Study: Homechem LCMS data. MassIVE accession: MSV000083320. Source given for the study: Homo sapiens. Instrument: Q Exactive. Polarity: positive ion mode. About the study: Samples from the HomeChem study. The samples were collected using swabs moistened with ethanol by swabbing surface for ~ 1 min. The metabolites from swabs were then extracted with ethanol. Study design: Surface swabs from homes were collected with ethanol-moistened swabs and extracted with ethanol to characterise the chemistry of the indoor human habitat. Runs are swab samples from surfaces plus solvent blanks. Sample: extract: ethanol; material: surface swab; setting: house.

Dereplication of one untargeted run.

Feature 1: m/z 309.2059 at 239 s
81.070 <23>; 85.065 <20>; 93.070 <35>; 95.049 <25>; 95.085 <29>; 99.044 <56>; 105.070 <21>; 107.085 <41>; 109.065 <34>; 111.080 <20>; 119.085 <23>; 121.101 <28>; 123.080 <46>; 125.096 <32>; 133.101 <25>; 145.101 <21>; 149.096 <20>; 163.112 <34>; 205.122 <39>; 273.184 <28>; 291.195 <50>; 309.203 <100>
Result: Unassigned.

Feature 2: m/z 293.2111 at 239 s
81.070 <57> [C6H9+]; 93.070 <42> [C7H9+]; 95.049 <37> [C6H7O+]; 95.085 <53> [C7H11+]; 105.070 <38> [C8H9+]; 107.085 <74> [C8H11+]; 109.065 <35> [C7H9O+]; 109.101 <38> [C8H13+]; 119.085 <47> [C9H11+]; 121.101 <45> [C9H13+]; 123.080 <50> [C8H11O+]; 125.096 <45>; 127.112 <41> [C8H15O+]; 133.101 <37> [C10H13+]; 145.101 <34> [C11H13+]; 147.117 <47> [C11H15+]; 149.096 <77> [C10H13O+]; 151.112 <41> [C10H15O+]; 163.112 <31> [C11H15O+]; 189.127 <33> [C13H17O+]; 275.200 <100> [C18H27O2+]; 293.211 <90> [C18H29O3+ (precursor)]
Result: Composition C18H29O3+; not identified further. Likely class: Fatty Acyls.

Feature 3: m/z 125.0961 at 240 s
79.054 <21> [C6H7+]; 81.033 <1>; 81.070 <24> [C6H9+]; 83.049 <26> [C5H7O+]; 83.085 <4> [C6H11+]; 91.054 <5> [C7H7+]; 95.049 <2> [C6H7O+]; 95.085 <2> [C7H11+]; 97.028 <1>; 97.065 <12> [C6H9O+]; 97.101 <15> [C7H13+]; 102.022 <1>; 105.070 <3>; 107.049 <1>; 107.085 <41> [C8H11+]; 109.064 <3> [C7H9O+]; 111.044 <1>; 119.061 <1>; 125.096 <100>
Result: Composition C8H13O+; not identified further. Likely class: Organooxygen compounds. Possibly an in-source product of 1.

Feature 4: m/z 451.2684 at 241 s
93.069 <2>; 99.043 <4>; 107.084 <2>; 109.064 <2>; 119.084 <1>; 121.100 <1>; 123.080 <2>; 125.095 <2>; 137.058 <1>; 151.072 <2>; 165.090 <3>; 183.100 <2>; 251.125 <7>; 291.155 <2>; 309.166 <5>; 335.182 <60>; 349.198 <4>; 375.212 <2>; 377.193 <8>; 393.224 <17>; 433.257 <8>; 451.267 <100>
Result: Not annotated.

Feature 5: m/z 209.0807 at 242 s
91.054 <21> [C7H7+]; 93.033 <23> [C6H5O+]; 93.070 <24> [C7H9+]; 95.049 <16> [C6H7O+]; 97.065 <15> [C6H9O+]; 106.041 <46> [C7H6O+•]; 107.085 <17> [C8H11+]; 109.065 <15> [C7H9O+]; 121.065 <69> [C8H9O+]; 121.101 <17> [C9H13+]; 123.080 <29> [C8H11O+]; 125.060 <37> [C7H9O2+]; 133.101 <19>; 149.060 <100> [C9H9O2+]; 149.096 <13>; 151.112 <32>; 153.091 <22> [C9H13O2+]; 177.054 <45> [C10H9O3+]; 181.086 <18> [C10H13O3+]; 191.106 <14>; 191.143 <15>; 209.080 <29> [C11H13O4+ (precursor)]
Result: Composition C11H13O4+; not identified further.

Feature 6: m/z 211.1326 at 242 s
81.070 <21> [C6H9+]; 85.065 <55> [C5H9O+]; 93.070 <25> [C7H9+]; 95.049 <23> [C6H7O+]; 95.085 <23> [C7H11+]; 99.044 <100> [C5H7O2+]; 105.070 <22> [C8H9+]; 107.085 <31> [C8H11+]; 109.065 <32> [C7H9O+]; 111.080 <18> [C7H11O+]; 113.060 <27> [C6H9O2+]; 119.085 <24> [C9H11+]; 123.080 <18> [C8H11O+]; 125.096 <49>; 133.101 <51> [C10H13+]; 135.081 <17> [C9H11O+]; 135.117 <25> [C10H15+]; 147.117 <27> [C11H15+]; 153.091 <80> [C9H13O2+]; 175.112 <22> [C12H15O+]; 193.122 <31> [C12H17O2+]; 211.130 <22> [C12H19O3+ (precursor)]
Result: Composition C12H19O3+; not identified further.

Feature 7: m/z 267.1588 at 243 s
81.070 <23> [C6H9+]; 93.070 <24> [C7H9+]; 95.085 <30> [C7H11+]; 97.065 <25> [C6H9O+]; 99.044 <28> [C5H7O2+]; 99.080 <22> [C6H11O+]; 107.085 <32> [C8H11+]; 109.065 <24> [C7H9O+]; 109.101 <22> [C8H13+]; 111.080 <29> [C7H11O+]; 121.101 <33> [C9H13+]; 123.080 <36> [C8H11O+]; 127.111 <44> [C8H15O+]; 139.111 <38> [C9H15O+]; 149.096 <22> [C10H13O+]; 155.106 <33> [C9H15O2+]; 163.111 <37> [C11H15O+]; 181.122 <23> [C11H17O2+]; 191.106 <30> [C12H15O2+]; 209.117 <100> [C12H17O3+]; 249.148 <41> [C15H21O3+]; 267.158 <67> [C15H23O4+ (precursor)]
Result: Composition C15H23O4+; not identified further.

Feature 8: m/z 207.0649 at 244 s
91.054 <17> [C7H7+]; 93.070 <7> [C7H9+]; 105.070 <6> [C8H9+]; 109.065 <6> [C7H9O+]; 119.049 <32> [C8H7O+]; 119.085 <7> [C9H11+]; 121.065 <9> [C8H9O+]; 123.044 <6> [C7H7O2+]; 123.080 <8> [C8H11O+]; 136.052 <11> [C8H8O2+•]; 147.044 <31> [C9H7O2+]; 147.116 <10>; 149.023 <8> [C8H5O3+]; 149.059 <17> [C9H9O2+]; 149.096 <21>; 151.075 <21> [C9H11O2+]; 164.047 <37> [C9H8O3+•]; 174.031 <8> [C10H6O3+•]; 179.070 <44> [C10H11O3+]; 189.127 <8>; 192.041 <17> [C10H8O4+•]; 207.065 <100> [C11H11O4+ (precursor)]
Result: Composition C11H11O4+; not identified further.

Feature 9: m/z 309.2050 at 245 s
93.070 <14> [C7H9+]; 95.085 <10> [C7H11+]; 97.065 <10> [C6H9O+]; 99.044 <42> [C5H7O2+]; 107.085 <12> [C8H11+]; 109.065 <24> [C7H9O+]; 121.101 <11> [C9H13+]; 123.080 <19> [C8H11O+]; 125.096 <12>; 127.111 <29> [C8H15O+]; 135.080 <11> [C9H11O+]; 137.096 <12> [C9H13O+]; 145.101 <12> [C11H13+]; 155.106 <12> [C9H15O2+]; 163.112 <18> [C11H15O+]; 181.122 <10> [C11H17O2+]; 187.111 <15>; 205.122 <100> [C13H17O2+]; 223.133 <48> [C13H19O3+]; 273.184 <15> [C18H25O2+]; 291.195 <51> [C18H27O3+]; 309.204 <30> [C18H29O4+ (precursor)]
Result: Composition C18H29O4+; not identified further.

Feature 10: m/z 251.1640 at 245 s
81.070 <35> [C6H9+]; 85.065 <32> [C5H9O+]; 93.070 <48> [C7H9+]; 95.085 <38> [C7H11+]; 99.044 <49> [C5H7O2+]; 105.070 <33> [C8H9+]; 107.085 <46> [C8H11+]; 109.065 <55> [C7H9O+]; 123.080 <52> [C8H11O+]; 125.096 <40>; 133.101 <41> [C10H13+]; 135.080 <38> [C9H11O+]; 147.117 <36> [C11H15+]; 149.096 <24> [C10H13O+]; 151.112 <26> [C10H15O+]; 165.128 <28> [C11H17O+]; 175.111 <66> [C12H15O+]; 191.143 <32> [C13H19O+]; 193.122 <32> [C12H17O2+]; 215.143 <27> [C15H19O+]; 233.153 <69> [C15H21O2+]; 251.164 <100> [C15H23O3+ (precursor)]
Result: Composition C15H23O3+; not identified further.

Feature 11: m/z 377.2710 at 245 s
81.070 <24> [C6H9+]; 93.070 <30> [C7H9+]; 99.044 <47> [C5H7O2+]; 105.070 <22> [C8H9+]; 107.085 <42> [C8H11+]; 109.101 <28> [C8H13+]; 119.085 <33> [C9H11+]; 121.101 <31> [C9H13+]; 123.080 <30> [C8H11O+]; 125.096 <100>; 127.112 <74> [C8H15O+]; 133.101 <33> [C10H13+]; 137.096 <22> [C9H13O+]; 145.101 <27> [C11H13+]; 147.116 <32> [C11H15+]; 149.096 <30> [C10H13O+]; 155.106 <30> [C9H15O2+]; 159.116 <23> [C12H15+]; 163.111 <27> [C11H15O+]; 171.117 <27> [C13H15+]; 189.127 <25> [C13H17O+]; 359.258 <36>
Result: C20H41O4S+ fits the precursor and fragments; [M+H]+ of C20H40O4S. Structure not assigned.

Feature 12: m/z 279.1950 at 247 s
81.070 <67> [C6H9+]; 93.070 <67> [C7H9+]; 95.085 <79> [C7H11+]; 101.060 <65> [C5H9O2+]; 105.070 <58> [C8H9+]; 107.085 <88> [C8H11+]; 109.065 <50> [C7H9O+]; 109.101 <32> [C8H13+]; 111.080 <42> [C7H11O+]; 119.085 <90> [C9H11+]; 121.101 <37> [C9H13+]; 125.059 <35> [C7H9O2+]; 133.101 <51> [C10H13+]; 135.080 <37> [C9H11O+]; 135.117 <100> [C10H15+]; 137.096 <37> [C9H13O+]; 145.101 <34> [C11H13+]; 147.117 <34> [C11H15+]; 225.164 <40> [C17H21+]; 243.174 <42> [C17H23O+]; 261.185 <61> [C17H25O2+]; 279.195 <80> [C17H27O3+ (precursor)]
Result: Composition C17H27O3+; not identified further.

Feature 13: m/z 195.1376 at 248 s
79.054 <34> [C6H7+]; 81.034 <16> [C5H5O+]; 81.070 <100> [C6H9+]; 83.049 <12> [C5H7O+]; 83.086 <12> [C6H11+]; 91.054 <35> [C7H7+]; 93.070 <69> [C7H9+]; 95.085 <42> [C7H11+]; 97.065 <15> [C6H9O+]; 105.070 <12> [C8H9+]; 107.085 <38> [C8H11+]; 111.080 <9> [C7H11O+]; 117.070 <21> [C9H9+]; 121.065 <12> [C8H9O+]; 121.101 <15> [C9H13+]; 131.085 <23> [C10H11+]; 133.101 <51> [C10H13+]; 135.117 <74> [C10H15+]; 149.132 <38> [C11H17+]; 159.117 <38> [C12H15+]; 177.127 <35> [C12H17O+]; 195.137 <68> [C12H19O2+ (precursor)]
Result: Composition C12H19O2+; not identified further.

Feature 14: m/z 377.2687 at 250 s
81.070 <21> [C6H9+]; 93.070 <32> [C7H9+]; 95.085 <30> [C7H11+]; 99.044 <60> [C5H7O2+]; 105.070 <22> [C8H9+]; 107.085 <40> [C8H11+]; 109.065 <28> [C7H9O+]; 109.101 <30> [C8H13+]; 119.085 <31> [C9H11+]; 121.101 <23> [C9H13+]; 123.080 <27> [C8H11O+]; 125.096 <78>; 127.112 <100> [C8H15O+]; 133.101 <25> [C10H13+]; 145.101 <27> [C11H13+]; 147.117 <30> [C11H15+]; 149.096 <23> [C10H13O+]; 155.106 <42> [C9H15O2+]; 163.111 <22> [C11H15O+]; 171.116 <31> [C13H15+]; 189.127 <35> [C13H17O+]; 359.258 <26> [C23H35O3+]
Result: Best ion formula, uncertain: C23H37O4+. This ion alone may not settle the call.

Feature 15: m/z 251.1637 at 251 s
81.070 <26> [C6H9+]; 85.065 <36> [C5H9O+]; 93.070 <55> [C7H9+]; 95.085 <33> [C7H11+]; 99.044 <63> [C5H7O2+]; 105.070 <33> [C8H9+]; 107.085 <38> [C8H11+]; 109.065 <50> [C7H9O+]; 111.080 <35> [C7H11O+]; 123.080 <56> [C8H11O+]; 125.096 <32>; 133.101 <39> [C10H13+]; 135.080 <43> [C9H11O+]; 147.116 <33> [C11H15+]; 151.112 <31> [C10H15O+]; 157.101 <26> [C12H13+]; 169.122 <30> [C10H17O2+]; 173.132 <28> [C13H17+]; 175.111 <76> [C12H15O+]; 191.143 <30> [C13H19O+]; 233.153 <60> [C15H21O2+]; 251.163 <100> [C15H23O3+ (precursor)]
Result: C15H23O3+; most likely C15H22O3 as [M+H]+. No structure assigned.

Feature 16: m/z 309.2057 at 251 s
81.070 <25> [C6H9+]; 93.070 <36> [C7H9+]; 95.085 <29> [C7H11+]; 97.065 <19> [C6H9O+]; 99.044 <42> [C5H7O2+]; 99.080 <19> [C6H11O+]; 105.070 <19> [C8H9+]; 107.085 <34> [C8H11+]; 109.065 <26> [C7H9O+]; 111.080 <26> [C7H11O+]; 119.085 <21> [C9H11+]; 121.101 <21> [C9H13+]; 123.080 <34> [C8H11O+]; 125.096 <36>; 149.096 <27> [C10H13O+]; 151.111 <25> [C10H15O+]; 163.112 <22> [C11H15O+]; 181.121 <20> [C11H17O2+]; 205.122 <23> [C13H17O2+]; 273.184 <27> [C18H25O2+]; 291.194 <57> [C18H27O3+]; 309.204 <100> [C18H29O4+ (precursor)]
Result: Composition C18H29O4+; not identified further.

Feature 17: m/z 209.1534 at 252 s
81.070 <23> [C6H9+]; 93.070 <43> [C7H9+]; 97.065 <26> [C6H9O+]; 99.044 <58> [C5H7O2+]; 106.041 <39> [C7H6O+•]; 107.085 <38> [C8H11+]; 109.065 <30> [C7H9O+]; 121.065 <56> [C8H9O+]; 121.101 <31> [C9H13+]; 123.080 <89> [C8H11O+]; 125.059 <41> [C7H9O2+]; 131.085 <26> [C10H11+]; 133.101 <54> [C10H13+]; 149.060 <72>; 149.096 <31> [C10H13O+]; 149.132 <25> [C11H17+]; 151.112 <100> [C10H15O+]; 153.091 <30> [C9H13O2+]; 173.132 <27> [C13H17+]; 177.054 <32>; 191.143 <28> [C13H19O+]; 209.153 <52> [C13H21O2+ (precursor)]
Result: Composition C13H21O2+; not identified further. Possibly formed in the source.

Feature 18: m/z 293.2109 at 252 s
81.070 <29> [C6H9+]; 93.070 <41> [C7H9+]; 95.085 <47> [C7H11+]; 99.044 <32> [C5H7O2+]; 105.070 <35> [C8H9+]; 107.085 <45> [C8H11+]; 109.101 <33> [C8H13+]; 119.085 <38> [C9H11+]; 121.101 <33> [C9H13+]; 123.080 <45> [C8H11O+]; 125.096 <44>; 127.111 <35> [C8H15O+]; 133.101 <33> [C10H13+]; 137.096 <30> [C9H13O+]; 145.101 <24> [C11H13+]; 147.117 <33> [C11H15+]; 149.096 <41> [C10H13O+]; 151.112 <59> [C10H15O+]; 159.117 <26> [C12H15+]; 165.128 <29> [C11H17O+]; 275.200 <68> [C18H27O2+]; 293.210 <100> [C18H29O3+ (precursor)]
Result: Composition C18H29O3+; not identified further.

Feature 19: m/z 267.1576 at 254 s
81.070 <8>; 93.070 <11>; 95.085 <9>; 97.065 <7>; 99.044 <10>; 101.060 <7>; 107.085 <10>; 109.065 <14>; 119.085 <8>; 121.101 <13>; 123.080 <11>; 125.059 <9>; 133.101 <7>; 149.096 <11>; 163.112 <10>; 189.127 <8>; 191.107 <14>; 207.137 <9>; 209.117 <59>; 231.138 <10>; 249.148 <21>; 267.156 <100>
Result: Not annotated.

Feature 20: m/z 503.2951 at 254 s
81.070 <11> [C6H9+]; 88.039 <35> [C3H6NO2+]; 95.085 <10> [C7H11+]; 101.059 <11> [C5H9O2+]; 106.050 <25> [C3H8NO3+]; 111.044 <22> [C6H7O2+]; 118.050 <77> [C4H8NO3+]; 123.116 <7> [C9H15+]; 129.054 <31> [C6H9O3+]; 137.132 <53> [C10H17+]; 147.065 <29> [C6H11O4+]; 173.081 <6> [C8H13O4+]; 180.138 <92> [C11H18NO+]; 198.148 <4>; 201.111 <8> [C10H17O4+]; 223.144 <9> [C12H19N2O2+]; 224.164 <5> [C13H22NO2+]; 242.175 <45> [C13H24NO3+]; 267.170 <14> [C14H23N2O3+]; 285.180 <100> [C14H25N2O4+]; 295.201 <30> [C16H27N2O3+]; 503.296 <7> [C24H43N2O9+ (precursor)]
Result: C24H43N2O9+; most likely C24H42N2O9 as [M+H]+. No structure assigned.

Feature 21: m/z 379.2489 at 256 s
81.070 <24> [C6H9+]; 93.070 <22> [C7H9+]; 95.085 <31> [C7H11+]; 99.044 <26> [C5H7O2+]; 107.085 <43> [C8H11+]; 109.065 <25> [C7H9O+]; 109.101 <22> [C8H13+]; 121.101 <20> [C9H13+]; 123.080 <25> [C8H11O+]; 125.059 <22> [C7H9O2+]; 125.096 <31>; 127.111 <42> [C8H15O+]; 133.101 <24> [C10H13+]; 145.101 <19> [C11H13+]; 147.117 <27> [C11H15+]; 149.096 <28> [C10H13O+]; 153.091 <20> [C9H13O2+]; 159.117 <20> [C12H15+]; 163.111 <24> [C11H15O+]; 209.116 <37> [C12H17O3+]; 361.237 <35> [C22H33O4+]; 379.246 <100> [C22H35O5+ (precursor)]
Result: C22H35O5+; most likely C22H34O5 as [M+H]+. No structure assigned.

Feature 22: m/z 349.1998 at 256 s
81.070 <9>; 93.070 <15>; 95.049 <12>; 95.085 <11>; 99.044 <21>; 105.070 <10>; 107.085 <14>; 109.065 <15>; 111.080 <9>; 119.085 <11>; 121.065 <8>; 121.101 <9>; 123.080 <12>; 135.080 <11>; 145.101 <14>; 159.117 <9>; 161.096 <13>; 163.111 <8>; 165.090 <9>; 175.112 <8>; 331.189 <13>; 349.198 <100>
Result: No confident match or formula.

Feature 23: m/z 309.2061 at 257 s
81.070 <36> [C6H9+]; 93.070 <31> [C7H9+]; 95.085 <37> [C7H11+]; 97.065 <25> [C6H9O+]; 99.044 <100> [C5H7O2+]; 99.080 <25> [C6H11O+]; 107.085 <40> [C8H11+]; 109.065 <34> [C7H9O+]; 109.101 <28> [C8H13+]; 111.080 <29> [C7H11O+]; 119.085 <26> [C9H11+]; 121.101 <31> [C9H13+]; 123.080 <32> [C8H11O+]; 125.096 <31>; 135.080 <28> [C9H11O+]; 139.075 <28> [C8H11O2+]; 147.117 <27> [C11H15+]; 149.096 <27> [C10H13O+]; 163.111 <26> [C11H15O+]; 273.184 <29> [C18H25O2+]; 291.194 <60> [C18H27O3+]; 309.205 <58> [C18H29O4+ (precursor)]
Result: Composition C18H29O4+; not identified further.

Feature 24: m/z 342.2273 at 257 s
93.070 <5> [C7H9+]; 95.085 <10> [C7H11+]; 97.065 <5> [C6H9O+]; 109.101 <6> [C8H13+]; 111.080 <6> [C7H11O+]; 121.101 <8> [C9H13+]; 139.112 <13> [C9H15O+]; 149.096 <7> [C10H13O+]; 153.091 <5> [C9H13O2+]; 167.106 <13> [C10H15O2+]; 181.122 <6> [C11H17O2+]; 191.106 <8>; 192.138 <7> [C12H18NO+]; 195.101 <24> [C11H15O3+]; 209.117 <49> [C12H17O3+]; 245.069 <12>; 249.148 <20> [C15H21O3+]; 267.159 <100> [C15H23O4+]; 289.179 <7> [C18H25O3+]; 301.095 <9>; 325.201 <8> [C18H29O5+]; 342.227 <34> [C18H32NO5+ (precursor)]
Result: Best ion formula, uncertain: C18H32NO5+.

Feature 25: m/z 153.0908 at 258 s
79.054 <66> [C6H7+]; 81.070 <20> [C6H9+]; 83.049 <4> [C5H7O+]; 83.086 <4> [C6H11+]; 85.028 <2>; 91.054 <13> [C7H7+]; 93.070 <75> [C7H9+]; 95.049 <8> [C6H7O+]; 95.085 <2>; 97.065 <3>; 97.101 <9> [C7H13+]; 105.070 <4>; 107.049 <3>; 107.085 <100> [C8H11+]; 109.065 <22> [C7H9O+]; 111.044 <6> [C6H7O2+]; 111.080 <54> [C7H11O+]; 117.070 <12> [C9H9+]; 125.060 <4>; 125.096 <73>; 135.080 <68> [C9H11O+]; 153.091 <77> [C9H13O2+ (precursor)]
Result: Composition C9H13O2+; not identified further.
